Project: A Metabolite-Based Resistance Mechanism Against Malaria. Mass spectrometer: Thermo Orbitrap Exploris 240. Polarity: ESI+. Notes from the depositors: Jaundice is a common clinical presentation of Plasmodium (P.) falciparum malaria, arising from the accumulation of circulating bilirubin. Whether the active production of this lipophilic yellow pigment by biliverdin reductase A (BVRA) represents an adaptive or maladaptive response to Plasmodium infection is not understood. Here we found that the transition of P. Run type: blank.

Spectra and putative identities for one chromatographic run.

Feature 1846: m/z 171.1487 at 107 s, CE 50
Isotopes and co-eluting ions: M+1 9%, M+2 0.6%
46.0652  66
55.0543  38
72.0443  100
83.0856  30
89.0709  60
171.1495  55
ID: 3-Cyclohexyl-1,1-dimethylurea, CN(C)C(=O)NC1CCCCC1; C9H18N2O, [M+H]+. No standard was run. Class: Organic carbonic acids and derivatives. Confidence 0.92.
Ranked candidates for C9H18N2O [M+H]+: 3-Cyclohexyl-1,1-dimethylurea, CN(C)C(=O)NC1CCCCC1 92%; other 8%
Peak assignments: 46.0652: C2H8N+; 55.0543: C4H7+; 72.0443: C3H6NO+ (C6H13N lost); 83.0856: C6H11+ (*C1CCCCC1); 89.0709: C3H9N2O+ (C6H10 lost); 171.1495: precursor

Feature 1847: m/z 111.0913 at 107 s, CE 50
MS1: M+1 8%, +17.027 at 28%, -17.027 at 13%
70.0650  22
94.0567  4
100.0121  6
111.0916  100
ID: The ion is C6H11N2+. Confidence 0.96.
Peak assignments: 70.0650: C4H8N+ (C2H3N lost); 111.0916: precursor

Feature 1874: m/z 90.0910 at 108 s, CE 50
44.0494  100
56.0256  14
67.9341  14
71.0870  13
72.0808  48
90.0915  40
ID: The ion is C4H12NO+. Confidence 0.99.
Ranked candidates for C4H11NO [M+H]+: Dimethylethanolamine, CN(C)CCO 10%; other 90%
Peak assignments: 44.0494: C2H6N+ (C2H6O lost); 72.0808: C4H10N+ (H2O lost); 90.0915: precursor

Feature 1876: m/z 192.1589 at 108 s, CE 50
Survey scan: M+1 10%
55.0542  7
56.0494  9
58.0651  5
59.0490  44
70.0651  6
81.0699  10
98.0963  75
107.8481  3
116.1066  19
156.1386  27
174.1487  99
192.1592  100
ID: Triisopropanolamine, C9H21NO3, [M+H]+, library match (level 2). SMILES CC(O)CN(CC(C)O)CC(C)O.
Peak assignments: 59.0490: C3H7O+; 81.0699: C6H9+; 98.0963: C6H12N+ (C3H10O3 lost); 116.1066: C6H14NO+ (C3H8O2 lost); 156.1386: C9H18NO+ (2 H2O lost); 174.1487: C9H20NO2+ (H2O lost); 192.1592: precursor

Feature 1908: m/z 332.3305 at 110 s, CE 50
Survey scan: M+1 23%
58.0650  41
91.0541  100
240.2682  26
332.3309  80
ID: Benzyl-dimethyl-tetradecylammonium, CCCCCCCCCCCCCC[N+](C)(C)Cc1ccccc1 or a close isomer (C23H42N, [M]+). Class: Benzene and substituted derivatives. Confidence 0.97.
Ranked candidates for C23H42N [M]+: Benzyl-dimethyl-tetradecylammonium, CCCCCCCCCCCCCC[N+](C)(C)Cc1ccccc1 97%; other 3%
Peak assignments: 58.0650: C3H8N+; 91.0541: C7H7+; 240.2682: C16H34N+ (C7H8 lost); 332.3309: precursor
